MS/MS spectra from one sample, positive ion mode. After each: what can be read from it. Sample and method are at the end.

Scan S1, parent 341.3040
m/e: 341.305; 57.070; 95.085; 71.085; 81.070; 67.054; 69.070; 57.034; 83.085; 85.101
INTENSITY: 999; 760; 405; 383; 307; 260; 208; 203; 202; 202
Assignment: Ion formula C21H41O3+; adduct and structure open. Class: Glycerolipids. (p = 1.00). Eluted at 0.1 min.
Annotated peaks: 57.034 C3H5O+; 57.070 C4H9+; 67.054 C5H7+; 69.070 C5H9+; 71.085 C5H11+; 81.070 C6H9+; 83.085 C6H11+; 85.101 C6H13+; 95.085 C7H11+; 341.305 C21H41O3+ precursor

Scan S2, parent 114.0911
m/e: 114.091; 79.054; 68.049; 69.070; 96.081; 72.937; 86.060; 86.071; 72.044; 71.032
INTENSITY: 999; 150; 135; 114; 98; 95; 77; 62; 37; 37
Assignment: Ion formula C6H12NO+; adduct and structure open. (p = 1.00). Eluted at 0.1 min.
Annotated peaks: 68.049 C4H6N+ (C2H6O lost); 69.070 C5H9+ (CH3NO lost); 72.044 C3H6NO+ (C3H6 lost); 79.054 C6H7+ (H2O + NH3 lost); 86.060 C4H8NO+ (C2H4 lost); 96.081 C6H10N+ (H2O lost); 114.091 C6H12NO+ precursor

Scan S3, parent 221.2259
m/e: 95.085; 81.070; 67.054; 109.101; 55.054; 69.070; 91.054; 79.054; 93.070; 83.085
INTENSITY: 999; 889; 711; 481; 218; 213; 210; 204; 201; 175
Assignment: Ion formula C16H29+; adduct and structure open. (p = 1.00). Eluted at 0.2 min.
Annotated peaks: 55.054 C4H7+ (C12H22 lost); 67.054 C5H7+ (C11H22 lost); 69.070 C5H9+ (C11H20 lost); 79.054 C6H7+ (C10H22 lost); 81.070 C6H9+ (C10H20 lost); 83.085 C6H11+ (C10H18 lost); 93.070 C7H9+ (C9H20 lost); 95.085 C7H11+ (C9H18 lost); 109.101 C8H13+ (C8H16 lost)

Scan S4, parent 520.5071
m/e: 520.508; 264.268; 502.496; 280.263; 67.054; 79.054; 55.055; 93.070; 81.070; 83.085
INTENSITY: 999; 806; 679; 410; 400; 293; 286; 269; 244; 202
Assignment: Head-group and chain ions give ceramide: Cer 18:1;O2/16:0, C34H67NO3, [M+H-H2O]+. Eluted at 0.2 min.
Annotated peaks: 55.055 C4H7+; 67.054 C5H7+; 79.054 C6H7+; 81.070 C6H9+; 83.085 C6H11+; 93.070 C7H9+; 264.268 C18H34N+; 280.263 C18H34NO+; 502.496 C34H64NO+ (H2O lost); 520.508 C34H66NO2+ precursor

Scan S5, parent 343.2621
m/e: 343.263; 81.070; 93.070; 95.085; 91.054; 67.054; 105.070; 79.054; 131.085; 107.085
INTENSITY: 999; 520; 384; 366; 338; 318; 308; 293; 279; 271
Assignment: Ion formula C23H35O2+; adduct and structure open. Class: Fatty Acyls. (p = 1.00). Eluted at 0.2 min.
Annotated peaks: 67.054 C5H7+; 79.054 C6H7+; 81.070 C6H9+; 91.054 C7H7+; 93.070 C7H9+; 95.085 C7H11+; 105.070 C8H9+; 107.085 C8H11+; 131.085 C10H11+; 343.263 C23H35O2+ precursor

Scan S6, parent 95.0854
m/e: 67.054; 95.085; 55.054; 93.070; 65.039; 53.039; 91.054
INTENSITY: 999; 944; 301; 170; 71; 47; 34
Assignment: Ion formula C7H11+; adduct and structure open. (p = 1.00). Eluted at 0.2 min.
Annotated peaks: 53.039 C4H5+ (C3H6 lost); 55.054 C4H7+ (C3H4 lost); 65.039 C5H5+ (C2H6 lost); 67.054 C5H7+ (C2H4 lost); 95.085 C7H11+ precursor

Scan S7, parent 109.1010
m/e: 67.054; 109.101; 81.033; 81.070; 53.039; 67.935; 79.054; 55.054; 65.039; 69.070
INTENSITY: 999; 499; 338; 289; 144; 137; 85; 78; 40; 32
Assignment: Ion formula C8H13+; adduct and structure open. (p = 1.00). Eluted at 0.2 min.
Annotated peaks: 53.039 C4H5+ (C4H8 lost); 55.054 C4H7+ (C4H6 lost); 65.039 C5H5+ (C3H8 lost); 67.054 C5H7+ (C3H6 lost); 79.054 C6H7+ (C2H6 lost); 81.070 C6H9+ (C2H4 lost); 109.101 C8H13+ precursor

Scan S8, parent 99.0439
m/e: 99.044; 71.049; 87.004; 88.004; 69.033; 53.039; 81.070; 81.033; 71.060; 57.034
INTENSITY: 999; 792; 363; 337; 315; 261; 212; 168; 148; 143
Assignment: Ion formula C5H7O2+; adduct and structure open. (p = 0.99). Eluted at 0.2 min.
Annotated peaks: 53.039 C4H5+ (CH2O2 lost); 57.034 C3H5O+ (C2H2O lost); 69.033 C4H5O+ (CH2O lost); 71.049 C4H7O+ (CO lost); 81.033 C5H5O+ (H2O lost); 99.044 C5H7O2+ precursor

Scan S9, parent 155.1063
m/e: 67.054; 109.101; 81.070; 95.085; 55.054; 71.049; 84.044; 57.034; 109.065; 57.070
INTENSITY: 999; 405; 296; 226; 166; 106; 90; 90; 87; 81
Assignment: C9H15O2+; most likely C9H14O2 as [M+H]+. No structure assigned. (p = 0.85). Eluted at 0.2 min.
Annotated peaks: 55.054 C4H7+ (C5H8O2 lost); 57.034 C3H5O+ (C6H10O lost); 57.070 C4H9+ (C5H6O2 lost); 67.054 C5H7+ (C4H8O2 lost); 71.049 C4H7O+ (C5H8O lost); 81.070 C6H9+ (C3H6O2 lost); 95.085 C7H11+ (C2H4O2 lost); 109.065 C7H9O+ (C2H6O lost); 109.101 C8H13+ (CH2O2 lost)

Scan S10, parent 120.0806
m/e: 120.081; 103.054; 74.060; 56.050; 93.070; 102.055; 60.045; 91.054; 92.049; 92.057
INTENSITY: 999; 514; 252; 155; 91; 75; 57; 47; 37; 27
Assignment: Ion formula C8H10N+; adduct and structure open. (p = 1.00). Eluted at 0.3 min.
Annotated peaks: 56.050 C3H6N+ (C5H4 lost); 91.054 C7H7+ (CH3N lost); 92.049 C6H6N+ (C2H4 lost); 93.070 C7H9+ (HCN lost); 103.054 C8H7+ (NH3 lost); 120.081 C8H10N+ precursor

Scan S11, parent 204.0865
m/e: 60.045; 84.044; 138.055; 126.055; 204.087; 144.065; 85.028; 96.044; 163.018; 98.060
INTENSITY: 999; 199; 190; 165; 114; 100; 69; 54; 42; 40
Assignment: Ion formula C8H14NO5+; adduct and structure open. (p = 1.00). Eluted at 0.3 min.
Annotated peaks: 60.045 C2H6NO+ (C6H8O4 lost); 84.044 C4H6NO+ (C4H8O4 lost); 85.028 C4H5O2+ (C4H9NO3 lost); 96.044 C5H6NO+ (C3H8O4 lost); 98.060 C5H8NO+ (C3H6O4 lost); 126.055 C6H8NO2+ (C2H6O3 lost); 138.055 C7H8NO2+ (CH6O3 lost); 144.065 C6H10NO3+ (C2H4O2 lost); 204.087 C8H14NO5+ precursor

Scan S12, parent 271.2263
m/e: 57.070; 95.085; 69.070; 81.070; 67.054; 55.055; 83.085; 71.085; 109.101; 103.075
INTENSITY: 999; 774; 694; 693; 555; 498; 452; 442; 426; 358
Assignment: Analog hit: FA 14:1 | [M+H]+ | delta +44.0262 | +C2H4O. Ion C16H31O3+, neutral C16H30O3. The formula is firmer than the structure. Eluted at 0.3 min.
Annotated peaks: 55.055 C4H7+; 57.070 C4H9+; 67.054 C5H7+; 69.070 C5H9+; 71.085 C5H11+; 81.070 C6H9+ (C10H22O3 lost); 83.085 C6H11+ (C10H20O3 lost); 95.085 C7H11+ (C9H20O3 lost); 103.075 C5H11O2+ (C11H20O lost); 109.101 C8H13+ (C8H18O3 lost)

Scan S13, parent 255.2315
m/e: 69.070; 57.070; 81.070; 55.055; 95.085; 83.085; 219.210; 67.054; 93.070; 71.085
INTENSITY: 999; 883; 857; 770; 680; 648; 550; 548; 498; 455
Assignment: Ion formula C16H31O2+; adduct and structure open. Class: Fatty Acyls. (p = 1.00). Eluted at 0.3 min.
Annotated peaks: 55.055 C4H7+; 57.070 C4H9+ (C12H22O2 lost); 67.054 C5H7+ (C11H24O2 lost); 69.070 C5H9+ (C11H22O2 lost); 71.085 C5H11+ (C11H20O2 lost); 81.070 C6H9+ (C10H22O2 lost); 83.085 C6H11+ (C10H20O2 lost); 93.070 C7H9+ (C9H22O2 lost); 95.085 C7H11+ (C9H20O2 lost); 219.210 C16H27+ (2 H2O lost)

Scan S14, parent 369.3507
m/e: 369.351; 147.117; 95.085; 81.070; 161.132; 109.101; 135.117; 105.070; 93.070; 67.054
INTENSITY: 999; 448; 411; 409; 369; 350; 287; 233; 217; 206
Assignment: Ion formula C27H45+; adduct and structure open. Class: Steroids and steroid derivatives. (p = 1.00). Eluted at 0.4 min.
Annotated peaks: 67.054 C5H7+; 81.070 C6H9+; 93.070 C7H9+; 95.085 C7H11+; 105.070 C8H9+; 109.101 C8H13+; 135.117 C10H15+; 147.117 C11H15+; 161.132 C12H17+; 369.351 C27H45+ precursor

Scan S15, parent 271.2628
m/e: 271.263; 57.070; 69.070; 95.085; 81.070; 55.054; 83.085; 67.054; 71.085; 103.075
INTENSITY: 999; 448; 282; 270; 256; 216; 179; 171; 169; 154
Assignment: C17H35O2+; most likely C17H34O2 as [M+H]+. No structure assigned. Class: Fatty Acyls. (p = 0.97). Eluted at 0.4 min.
Annotated peaks: 55.054 C4H7+; 57.070 C4H9+; 67.054 C5H7+; 69.070 C5H9+; 71.085 C5H11+; 81.070 C6H9+ (C11H26O2 lost); 83.085 C6H11+ (C11H24O2 lost); 95.085 C7H11+ (C10H24O2 lost); 103.075 C5H11O2+ (C12H24 lost); 271.263 C17H35O2+ precursor

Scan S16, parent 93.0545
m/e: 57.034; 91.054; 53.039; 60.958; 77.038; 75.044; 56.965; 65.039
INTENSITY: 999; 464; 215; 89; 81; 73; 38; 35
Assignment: C3H9O3+; most likely C3H8O3 as [M+H]+. No structure assigned. Class: Organooxygen compounds. (p = 1.00). Eluted at 0.4 min.
Chance of each structure for C3H8O3 [M+H]+: Glycerol, OCC(O)CO: 62%; something else: 38%
Annotated peaks: 57.034 C3H5O+ (2 H2O lost); 75.044 C3H7O2+ (H2O lost)

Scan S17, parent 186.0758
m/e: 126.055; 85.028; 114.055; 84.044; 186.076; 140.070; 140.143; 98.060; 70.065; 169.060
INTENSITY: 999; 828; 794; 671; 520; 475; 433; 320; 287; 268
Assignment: Ion formula C8H12NO4+; adduct and structure open. (p = 0.99). Eluted at 0.5 min.
Annotated peaks: 70.065 C4H8N+ (C4H4O4 lost); 84.044 C4H6NO+ (C4H6O3 lost); 85.028 C4H5O2+ (C4H7NO2 lost); 98.060 C5H8NO+ (C3H4O3 lost); 114.055 C5H8NO2+ (C3H4O2 lost); 126.055 C6H8NO2+ (C2H4O2 lost); 140.070 C7H10NO2+ (CH2O2 lost); 186.076 C8H12NO4+ precursor

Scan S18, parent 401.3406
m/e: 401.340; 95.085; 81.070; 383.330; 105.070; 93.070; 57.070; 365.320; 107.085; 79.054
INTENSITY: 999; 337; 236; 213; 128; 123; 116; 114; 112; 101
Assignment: Ion formula C27H45O2+; adduct and structure open. Class: Steroids and steroid derivatives. (p = 1.00). Eluted at 0.5 min.
Annotated peaks: 57.070 C4H9+; 79.054 C6H7+; 81.070 C6H9+; 93.070 C7H9+; 95.085 C7H11+; 105.070 C8H9+; 107.085 C8H11+; 365.320 C27H41+ (2 H2O lost); 383.330 C27H43O+ (H2O lost); 401.340 C27H45O2+ precursor

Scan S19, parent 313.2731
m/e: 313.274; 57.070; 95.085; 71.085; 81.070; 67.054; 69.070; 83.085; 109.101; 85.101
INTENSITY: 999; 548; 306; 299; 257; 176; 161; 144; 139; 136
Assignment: Ion formula C19H37O3+; adduct and structure open. Class: Glycerolipids. (p = 1.00). Eluted at 0.5 min.
Annotated peaks: 57.070 C4H9+; 67.054 C5H7+; 69.070 C5H9+; 71.085 C5H11+; 81.070 C6H9+; 83.085 C6H11+; 85.101 C6H13+; 95.085 C7H11+; 109.101 C8H13+; 313.274 C19H37O3+ precursor

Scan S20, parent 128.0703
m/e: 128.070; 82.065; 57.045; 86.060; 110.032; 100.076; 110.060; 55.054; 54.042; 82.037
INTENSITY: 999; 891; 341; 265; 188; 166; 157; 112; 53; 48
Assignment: Ion formula C6H10NO2+; adduct and structure open. Possibly formed in the source. (p = 1.00). Eluted at 0.5 min.
Annotated peaks: 55.054 C4H7+ (C2H3NO2 lost); 82.065 C5H8N+ (CH2O2 lost); 86.060 C4H8NO+ (C2H2O lost); 100.076 C5H10NO+ (CO lost); 110.060 C6H8NO+ (H2O lost); 128.070 C6H10NO2+ precursor

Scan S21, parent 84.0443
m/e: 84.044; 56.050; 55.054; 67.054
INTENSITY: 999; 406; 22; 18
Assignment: Ion formula C4H6NO+; adduct and structure open. Possibly formed in the source. (p = 0.99). Eluted at 0.5 min.
Annotated peaks: 56.050 C3H6N+ (CO lost); 84.044 C4H6NO+ precursor

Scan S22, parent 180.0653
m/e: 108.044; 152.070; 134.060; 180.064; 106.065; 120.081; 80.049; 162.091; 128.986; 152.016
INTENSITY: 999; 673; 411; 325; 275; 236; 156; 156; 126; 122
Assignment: Ion formula C9H10NO3+; adduct and structure open. (p = 1.00). Eluted at 0.6 min.
Chance of each structure: alapyridaine, CC(C(=O)[O-])[n+]1cc(O)ccc1CO as [M+H-H2O]+: 4%; 2-[2-formyl-5-(hydroxymethyl)pyrrol-1-yl]propanoic acid, CC(C(=O)O)n1c(C=O)ccc1CO as [M+H-H2O]+ (in silico): 4%; CC1C(=O)OCc2ccc(C=O)n21 as [M+H]+: 3%; something else: 89%
Annotated peaks: 80.049 C5H6N+ (C4H4O3 lost); 106.065 C7H8N+ (C2H2O3 lost); 108.044 C6H6NO+ (C3H4O2 lost); 134.060 C8H8NO+ (CH2O2 lost); 152.070 C8H10NO2+ (CO lost); 180.064 C9H10NO3+ precursor

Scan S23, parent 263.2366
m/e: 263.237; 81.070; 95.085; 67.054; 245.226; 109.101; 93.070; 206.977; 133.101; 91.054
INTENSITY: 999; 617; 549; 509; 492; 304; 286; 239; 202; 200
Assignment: Ion formula C18H31O+; adduct and structure open. (p = 1.00). Eluted at 0.7 min.
Annotated peaks: 67.054 C5H7+ (C13H24O lost); 81.070 C6H9+ (C12H22O lost); 91.054 C7H7+ (C11H24O lost); 93.070 C7H9+ (C11H22O lost); 95.085 C7H11+ (C11H20O lost); 109.101 C8H13+ (C10H18O lost); 133.101 C10H13+ (C8H18O lost); 245.226 C18H29+ (H2O lost); 263.237 C18H31O+ precursor

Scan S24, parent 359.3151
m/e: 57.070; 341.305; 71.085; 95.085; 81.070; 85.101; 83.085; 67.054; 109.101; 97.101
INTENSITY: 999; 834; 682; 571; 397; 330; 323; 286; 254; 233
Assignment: C21H43O4+; most likely C21H42O4 as [M+H]+. No structure assigned. Class: Glycerolipids. (p = 0.99). Eluted at 0.7 min.
Annotated peaks: 57.070 C4H9+; 67.054 C5H7+; 71.085 C5H11+; 81.070 C6H9+; 83.085 C6H11+; 85.101 C6H13+; 95.085 C7H11+; 97.101 C7H13+; 109.101 C8H13+; 341.305 C21H41O3+ (H2O lost)

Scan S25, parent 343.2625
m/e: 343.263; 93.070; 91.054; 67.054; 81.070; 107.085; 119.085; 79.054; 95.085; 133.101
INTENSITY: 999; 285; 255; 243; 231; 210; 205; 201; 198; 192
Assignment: Ion formula C23H35O2+; adduct and structure open. Class: Fatty Acyls. (p = 1.00). Eluted at 0.7 min.
Annotated peaks: 67.054 C5H7+; 79.054 C6H7+; 81.070 C6H9+; 91.054 C7H7+; 93.070 C7H9+; 95.085 C7H11+; 107.085 C8H11+; 119.085 C9H11+; 133.101 C10H13+; 343.263 C23H35O2+ precursor

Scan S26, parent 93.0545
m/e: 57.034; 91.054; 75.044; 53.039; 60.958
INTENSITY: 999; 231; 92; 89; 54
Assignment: C3H9O3+; most likely C3H8O3 as [M+H]+. No structure assigned. Class: Organooxygen compounds. (p = 1.00). Eluted at 0.8 min.
Chance of each structure for C3H8O3 [M+H]+: Glycerol, OCC(O)CO: 62%; something else: 38%
Annotated peaks: 57.034 C3H5O+ (2 H2O lost); 75.044 C3H7O2+ (H2O lost)

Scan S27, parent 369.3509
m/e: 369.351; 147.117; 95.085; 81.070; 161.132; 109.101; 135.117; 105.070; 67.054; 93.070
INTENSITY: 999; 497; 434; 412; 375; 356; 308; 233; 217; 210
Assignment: Ion formula C27H45+; adduct and structure open. Class: Steroids and steroid derivatives. (p = 1.00). Eluted at 0.9 min.
Annotated peaks: 67.054 C5H7+; 81.070 C6H9+; 93.070 C7H9+; 95.085 C7H11+; 105.070 C8H9+; 109.101 C8H13+; 135.117 C10H15+; 147.117 C11H15+; 161.132 C12H17+; 369.351 C27H45+ precursor

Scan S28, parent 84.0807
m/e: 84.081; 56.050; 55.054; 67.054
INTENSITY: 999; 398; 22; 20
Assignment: Ion formula C5H10N+; adduct and structure open. (p = 1.00). Eluted at 0.9 min.
Annotated peaks: 55.054 C4H7+ (CH3N lost); 56.050 C3H6N+ (C2H4 lost); 67.054 C5H7+ (NH3 lost); 84.081 C5H10N+ precursor

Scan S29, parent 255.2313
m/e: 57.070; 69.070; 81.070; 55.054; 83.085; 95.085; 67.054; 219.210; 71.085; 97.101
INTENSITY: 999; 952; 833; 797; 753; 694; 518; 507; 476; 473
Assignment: Ion formula C16H31O2+; adduct and structure open. (p = 1.00). Eluted at 1.1 min.
Annotated peaks: 55.054 C4H7+; 57.070 C4H9+ (C12H22O2 lost); 67.054 C5H7+ (C11H24O2 lost); 69.070 C5H9+ (C11H22O2 lost); 71.085 C5H11+ (C11H20O2 lost); 81.070 C6H9+ (C10H22O2 lost); 83.085 C6H11+ (C10H20O2 lost); 95.085 C7H11+ (C9H20O2 lost); 97.101 C7H13+ (C9H18O2 lost); 219.210 C16H27+ (2 H2O lost)

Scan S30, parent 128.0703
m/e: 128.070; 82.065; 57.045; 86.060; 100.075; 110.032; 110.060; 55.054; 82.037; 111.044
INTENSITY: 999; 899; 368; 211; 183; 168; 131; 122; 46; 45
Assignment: Ion formula C6H10NO2+; adduct and structure open. (p = 1.00). Eluted at 1.1 min.
Annotated peaks: 55.054 C4H7+ (C2H3NO2 lost); 82.065 C5H8N+ (CH2O2 lost); 86.060 C4H8NO+ (C2H2O lost); 100.075 C5H10NO+ (CO lost); 110.060 C6H8NO+ (H2O lost); 111.044 C6H7O2+ (NH3 lost); 128.070 C6H10NO2+ precursor

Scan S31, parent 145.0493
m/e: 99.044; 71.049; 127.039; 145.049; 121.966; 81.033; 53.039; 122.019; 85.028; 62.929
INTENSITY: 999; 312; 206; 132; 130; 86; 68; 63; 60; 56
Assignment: Ion formula C6H9O4+; adduct and structure open. Possibly formed in the source. (p = 1.00). Eluted at 1.5 min.
Annotated peaks: 53.039 C4H5+ (C2H4O4 lost); 71.049 C4H7O+ (C2H2O3 lost); 81.033 C5H5O+ (CH2O2 + H2O lost); 85.028 C4H5O2+ (C2H4O2 lost); 99.044 C5H7O2+ (CH2O2 lost); 127.039 C6H7O3+ (H2O lost); 145.049 C6H9O4+ precursor

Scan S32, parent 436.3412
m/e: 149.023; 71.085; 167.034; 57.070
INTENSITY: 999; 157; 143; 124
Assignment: C26H46NO4+; most likely C26H42O4 as [M+NH4]+. No structure assigned. Class: Benzene and substituted derivatives. (p = 0.97). Eluted at 1.5 min.
Annotated peaks: 57.070 C4H9+; 71.085 C5H11+; 149.023 C8H5O3+; 167.034 C8H7O4+

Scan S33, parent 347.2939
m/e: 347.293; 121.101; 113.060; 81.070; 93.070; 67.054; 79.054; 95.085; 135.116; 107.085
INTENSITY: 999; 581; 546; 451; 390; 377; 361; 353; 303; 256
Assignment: Ion formula C23H39O2+; adduct and structure open. (p = 0.99). Eluted at 1.6 min.
Annotated peaks: 67.054 C5H7+; 79.054 C6H7+; 81.070 C6H9+; 93.070 C7H9+; 95.085 C7H11+; 107.085 C8H11+; 113.060 C6H9O2+; 121.101 C9H13+; 135.116 C10H15+; 347.293 C23H39O2+ precursor

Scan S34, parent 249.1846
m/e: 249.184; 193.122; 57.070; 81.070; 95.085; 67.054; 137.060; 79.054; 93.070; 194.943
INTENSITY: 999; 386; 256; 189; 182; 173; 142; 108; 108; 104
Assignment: C16H25O2+; most likely C16H24O2 as [M+H]+. No structure assigned. (p = 0.83). Eluted at 1.7 min.
Chance of each structure for C16H24O2 [M+H]+: 3',5'-Bis(tert-butyl)-4'-hydroxyacetophenone, CC(=O)c1cc(C(C)(C)C)c(O)c(C(C)(C)C)c1: 11%; 1-(3,5-ditert-butyl-2-hydroxyphenyl)ethanone, CC(=O)c1cc(C(C)(C)C)cc(C(C)(C)C)c1O: 5%; something else: 84%
Annotated peaks: 57.070 C4H9+ (C12H16O2 lost); 67.054 C5H7+ (C11H18O2 lost); 79.054 C6H7+ (C10H18O2 lost); 81.070 C6H9+ (C10H16O2 lost); 93.070 C7H9+ (C9H16O2 lost); 95.085 C7H11+ (C9H14O2 lost); 137.060 C8H9O2+ (C8H16 lost); 193.122 C12H17O2+ (C4H8 lost); 249.184 C16H25O2+ precursor

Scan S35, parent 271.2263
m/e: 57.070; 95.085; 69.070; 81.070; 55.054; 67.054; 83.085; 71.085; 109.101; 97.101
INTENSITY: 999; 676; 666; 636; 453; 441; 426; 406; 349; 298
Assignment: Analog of FA 18:2;O; mass difference -26.0157, -C2H2. Formula C16H30O3, [M+H]+. Probably C2H2 fewer; the site is not known. The formula is firmer than the structure. Eluted at 2.1 min.
Annotated peaks: 55.054 C4H7+; 57.070 C4H9+; 67.054 C5H7+; 69.070 C5H9+; 71.085 C5H11+; 81.070 C6H9+ (C10H22O3 lost); 83.085 C6H11+ (C10H20O3 lost); 95.085 C7H11+ (C9H20O3 lost); 97.101 C7H13+ (C9H18O3 lost); 109.101 C8H13+ (C8H18O3 lost)

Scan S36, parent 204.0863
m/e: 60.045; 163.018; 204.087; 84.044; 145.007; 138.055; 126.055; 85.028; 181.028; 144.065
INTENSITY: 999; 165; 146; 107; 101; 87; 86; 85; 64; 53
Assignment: Ion formula C8H14NO5+; adduct and structure open. (p = 0.94). Eluted at 2.1 min.
Chance of each structure: N-Acetyl-glucopyranosylamine, CC(=O)NC1OC(CO)C(O)C(O)C1O as [M+H-H2O]+: 18%; N-acetylglucosamine, CC(=O)NC1C(O)OC(CO)C(O)C1O as [M+H-H2O]+: 6%; CC(=O)NC1C(O)C2COC(O2)C1O as [M+H]+: 6%; something else: 70%
Annotated peaks: 60.045 C2H6NO+ (C6H8O4 lost); 84.044 C4H6NO+ (C4H8O4 lost); 85.028 C4H5O2+ (C4H9NO3 lost); 126.055 C6H8NO2+ (C2H6O3 lost); 138.055 C7H8NO2+ (CH6O3 lost); 144.065 C6H10NO3+ (C2H4O2 lost); 204.087 C8H14NO5+ precursor

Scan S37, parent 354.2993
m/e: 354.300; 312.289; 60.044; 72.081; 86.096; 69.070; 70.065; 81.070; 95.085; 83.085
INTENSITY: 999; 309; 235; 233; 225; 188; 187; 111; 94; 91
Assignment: Ion formula C21H40NO3+; adduct and structure open. Class: Carboxylic acids and derivatives. (p = 0.99). Eluted at 2.2 min.
Annotated peaks: 60.044 C2H6NO+; 69.070 C5H9+; 70.065 C4H8N+; 72.081 C4H10N+; 81.070 C6H9+; 83.085 C6H11+; 86.096 C5H12N+; 95.085 C7H11+; 312.289 C19H38NO2+ (C2H2O lost); 354.300 C21H40NO3+ precursor

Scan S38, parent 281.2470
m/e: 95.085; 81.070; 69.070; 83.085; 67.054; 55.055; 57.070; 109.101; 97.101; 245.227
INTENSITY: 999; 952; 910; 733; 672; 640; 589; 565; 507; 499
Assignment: Ion formula C18H33O2+; adduct and structure open. Class: Fatty Acyls. (p = 1.00). Eluted at 2.2 min.
Annotated peaks: 55.055 C4H7+; 57.070 C4H9+; 67.054 C5H7+; 69.070 C5H9+; 81.070 C6H9+; 83.085 C6H11+ (C12H22O2 lost); 95.085 C7H11+ (C11H22O2 lost); 97.101 C7H13+ (C11H20O2 lost); 109.101 C8H13+ (C10H20O2 lost); 245.227 C18H29+ (2 H2O lost)

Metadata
Mass spectrometer: Q Exactive
This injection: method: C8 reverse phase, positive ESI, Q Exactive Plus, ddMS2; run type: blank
Study: Mice GIMap Stomach Positive
